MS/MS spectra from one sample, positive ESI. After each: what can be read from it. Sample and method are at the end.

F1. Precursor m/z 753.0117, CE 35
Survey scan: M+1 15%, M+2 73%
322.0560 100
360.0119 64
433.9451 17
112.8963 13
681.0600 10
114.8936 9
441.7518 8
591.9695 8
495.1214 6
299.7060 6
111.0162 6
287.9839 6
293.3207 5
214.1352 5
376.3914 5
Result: Unassigned. RT 5.0 min.

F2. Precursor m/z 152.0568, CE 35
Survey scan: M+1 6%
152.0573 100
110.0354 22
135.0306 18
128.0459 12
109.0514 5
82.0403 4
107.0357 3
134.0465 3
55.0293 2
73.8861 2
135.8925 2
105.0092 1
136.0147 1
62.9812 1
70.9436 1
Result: C5H5N5O, seen as [M+H]+. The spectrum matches guanine, Nc1nc2nc[nH]c2c(=O)[nH]1 (MSI level 2). Belongs to Organoheterocyclic compounds > Imidazopyrimidines. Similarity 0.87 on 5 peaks. RT 5.0 min.
Peak formulas, by exact mass: 152.0573 C5H6N5O+ (precursor) | 135.0306 C5H3N4O+ (NH3 lost) | 134.0465 C5H4N5+ (H2O lost) | 110.0354 C4H4N3O+ (CH2N2 lost) | 109.0514 C4H5N4+ (HNCO lost)

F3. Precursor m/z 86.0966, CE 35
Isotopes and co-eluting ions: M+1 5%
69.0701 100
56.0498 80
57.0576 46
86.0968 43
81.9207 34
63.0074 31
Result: The ion is C5H12N+. Class: Organonitrogen compounds. Estimated probability 1.00. RT 5.0 min.
Peak formulas, by exact mass: 86.0968 C5H12N+ (precursor) | 69.0701 C5H9+ (NH3 lost) | 56.0498 C3H6N+ (C2H6 lost)

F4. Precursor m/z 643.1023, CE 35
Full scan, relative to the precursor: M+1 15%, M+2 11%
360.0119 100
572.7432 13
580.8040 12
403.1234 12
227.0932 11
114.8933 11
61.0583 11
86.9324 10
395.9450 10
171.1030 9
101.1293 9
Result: No annotation. RT 5.0 min.

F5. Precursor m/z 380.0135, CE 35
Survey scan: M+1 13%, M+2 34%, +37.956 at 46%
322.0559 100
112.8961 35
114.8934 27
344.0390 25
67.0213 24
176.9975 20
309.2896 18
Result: Not annotated. RT 5.1 min.

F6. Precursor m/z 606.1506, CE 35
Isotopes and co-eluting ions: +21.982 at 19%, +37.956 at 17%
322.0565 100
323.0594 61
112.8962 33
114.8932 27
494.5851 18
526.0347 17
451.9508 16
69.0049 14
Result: Unknown. RT 5.1 min.

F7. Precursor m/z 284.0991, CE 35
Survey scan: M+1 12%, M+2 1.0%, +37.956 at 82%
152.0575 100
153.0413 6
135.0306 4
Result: C10H14N5O5+; most likely C10H13N5O5 as [M+H]+. No structure assigned. Class: Purine nucleosides. Estimated probability 1.00. RT 5.1 min.
Peak formulas, by exact mass: 153.0413 C5H5N4O2+ | 152.0575 C5H6N5O+
Possible structures for C10H13N5O5 [M+H]+ (probability): Guanosine, Nc1nc2c(ncn2C2OC(CO)C(O)C2O)c(=O)[nH]1 (0.43) | not listed (0.57)

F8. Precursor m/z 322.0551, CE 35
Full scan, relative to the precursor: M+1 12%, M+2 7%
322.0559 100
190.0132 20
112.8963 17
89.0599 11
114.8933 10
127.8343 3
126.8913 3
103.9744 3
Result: C10H13KN5O5+; most likely C10H13N5O5 as [M+K]+. No structure assigned. Another ion of the same compound would help confirm this. Estimated probability 0.91. RT 5.1 min.
Peak formulas, by exact mass: 322.0559 C10H13KN5O5+ (precursor) | 190.0132 C5H5KN5O+ | 89.0599 C4H9O2+

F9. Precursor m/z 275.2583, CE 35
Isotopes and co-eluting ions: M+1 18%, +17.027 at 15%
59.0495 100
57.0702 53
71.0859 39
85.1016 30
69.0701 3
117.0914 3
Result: C16H35O3+; most likely C16H34O3 as [M+H]+. No structure assigned. Estimated probability 0.99. RT 5.1 min.
Peak formulas, by exact mass: 85.1016 C6H13+ | 71.0859 C5H11+ | 59.0495 C3H7O+ | 57.0702 C4H9+
Possible structures for C16H34O3 [M+H]+ (probability): 1-(1-decoxypropan-2-yloxy)propan-2-ol, CCCCCCCCCCOCC(C)OCC(C)O (0.11) | CC(C)CCCC(C)CCOCC(C)OCC(C)O (in silico) (0.08) | not listed (0.81)

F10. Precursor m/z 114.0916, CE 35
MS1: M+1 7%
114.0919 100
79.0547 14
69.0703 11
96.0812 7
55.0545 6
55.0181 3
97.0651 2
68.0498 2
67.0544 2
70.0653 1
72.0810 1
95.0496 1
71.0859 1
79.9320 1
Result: The ion is C6H12NO+. Estimated probability 1.00. RT 5.1 min.
Peak formulas, by exact mass: 114.0919 C6H12NO+ (precursor) | 97.0651 C6H9O+ (NH3 lost) | 96.0812 C6H10N+ (H2O lost) | 79.0547 C6H7+ (H2O + NH3 lost) | 72.0810 C4H10N+ (C2H2O lost) | 71.0859 C5H11+ (HNCO lost) | 70.0653 C4H8N+ (C2H4O lost) | 69.0703 C5H9+ (CH3NO lost) | 68.0498 C4H6N+ (C2H6O lost) | 67.0544 C5H7+ (CH5NO lost) | 55.0545 C4H7+ (C2H5NO lost) | 55.0181 C3H3O+ (C3H9N lost)

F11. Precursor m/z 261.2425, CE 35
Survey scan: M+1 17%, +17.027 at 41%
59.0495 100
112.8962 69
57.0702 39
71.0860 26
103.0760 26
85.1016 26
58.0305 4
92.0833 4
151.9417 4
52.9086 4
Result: C15H33O3+; most likely C15H32O3 as [M+H]+. No structure assigned. Class: Organooxygen compounds. Estimated probability 0.97. RT 5.1 min.
Peak formulas, by exact mass: 103.0760 C5H11O2+ | 85.1016 C6H13+ | 71.0860 C5H11+ | 59.0495 C3H7O+ | 57.0702 C4H9+
Possible structures for C15H32O3 [M+H]+ (probability): 1-[2-(2-methoxyethoxy)ethoxy]decane, CCCCCCCCCCOCCOCCOC (0.45) | not listed (0.55)

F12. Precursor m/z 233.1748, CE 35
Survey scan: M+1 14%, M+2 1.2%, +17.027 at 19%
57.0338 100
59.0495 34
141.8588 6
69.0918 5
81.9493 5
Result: The ion is C12H25O4+. Estimated probability 0.98. RT 5.1 min.
Peak formulas, by exact mass: 59.0495 C3H7O+ | 57.0338 C3H5O+

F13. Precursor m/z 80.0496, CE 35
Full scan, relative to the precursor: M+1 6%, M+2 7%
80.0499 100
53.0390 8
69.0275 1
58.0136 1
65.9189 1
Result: The ion is C5H6N+. Estimated probability 1.00. RT 5.1 min.
Peak formulas, by exact mass: 80.0499 C5H6N+ (precursor) | 53.0390 C4H5+ (HCN lost)

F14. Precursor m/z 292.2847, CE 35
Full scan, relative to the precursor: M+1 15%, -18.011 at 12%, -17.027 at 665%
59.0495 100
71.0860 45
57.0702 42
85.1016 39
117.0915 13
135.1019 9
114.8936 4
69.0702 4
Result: C16H38NO3+; most likely C16H34O3 as [M+NH4]+. No structure assigned. Estimated probability 0.95. RT 5.1 min.
Peak formulas, by exact mass: 135.1019 C6H15O3+ | 117.0915 C6H13O2+ | 85.1016 C6H13+ | 71.0860 C5H11+ | 59.0495 C3H7O+ | 57.0702 C4H9+

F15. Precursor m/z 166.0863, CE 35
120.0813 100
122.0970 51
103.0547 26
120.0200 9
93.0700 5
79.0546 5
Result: C9H11NO2, seen as [M+H]+; assigned to Phenylalanine, NC(Cc1ccccc1)C(=O)O. Class: Carboxylic acids and derivatives. Estimated probability 0.91. RT 5.1 min.
Peak formulas, by exact mass: 122.0970 C8H12N+ (CO2 lost) | 120.0813 C8H10N+ phenylalanine immonium | 103.0547 C8H7+ (CH5NO2 lost) | 93.0700 C7H9+ (C2H3NO2 lost) | 79.0546 C6H7+ (C3H5NO2 lost)
Possible structures for C9H11NO2 [M+H]+ (probability): Phenylalanine, NC(Cc1ccccc1)C(=O)O (0.91) | not listed (0.09)

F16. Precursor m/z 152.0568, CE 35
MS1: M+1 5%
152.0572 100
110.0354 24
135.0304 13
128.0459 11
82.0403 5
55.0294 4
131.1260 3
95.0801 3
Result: The ion is C5H6N5O+. Class: Imidazopyrimidines. Estimated probability 1.00. RT 5.1 min.
Peak formulas, by exact mass: 152.0572 C5H6N5O+ (precursor) | 135.0304 C5H3N4O+ (NH3 lost) | 110.0354 C4H4N3O+ (CH2N2 lost) | 82.0403 C3H4N3+ (C2H2N2O lost) | 55.0294 C2H3N2+ (C3H3N3O lost)

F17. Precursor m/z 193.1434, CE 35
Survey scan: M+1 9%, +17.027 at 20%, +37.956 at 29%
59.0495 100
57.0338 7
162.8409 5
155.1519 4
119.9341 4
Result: The ion is C9H21O4+. Estimated probability 0.98. RT 5.1 min.
Peak formulas, by exact mass: 59.0495 C3H7O+ | 57.0338 C3H5O+
Possible structures for C9H20O4 [M+H]+ (probability): 2-[2-(2-hydroxypropoxy)propoxy]propan-1-ol, CC(O)COC(C)COC(C)CO (0.30) | CC(CO)OCCCOCCCO (in silico) (0.04) | not listed (0.66)

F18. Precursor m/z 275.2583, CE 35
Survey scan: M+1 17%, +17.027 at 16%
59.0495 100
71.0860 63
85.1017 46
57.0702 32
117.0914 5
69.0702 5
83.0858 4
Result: C16H35O3+; most likely C16H34O3 as [M+H]+. No structure assigned. Estimated probability 0.99. RT 5.1 min.
Peak formulas, by exact mass: 117.0914 C6H13O2+ | 85.1017 C6H13+ | 71.0860 C5H11+ | 69.0702 C5H9+ | 59.0495 C3H7O+ | 57.0702 C4H9+
Possible structures for C16H34O3 [M+H]+ (probability): 1-(1-decoxypropan-2-yloxy)propan-2-ol, CCCCCCCCCCOCC(C)OCC(C)O (0.11) | CC(C)CCCC(C)CCOCC(C)OCC(C)O (in silico) (0.08) | not listed (0.81)

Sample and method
Source: Vibrio cholerae
Instrument: Thermo Fusion Orbitrap
Sample: method: hilic pos; strain: N16961 background; material: bacterial cells
Data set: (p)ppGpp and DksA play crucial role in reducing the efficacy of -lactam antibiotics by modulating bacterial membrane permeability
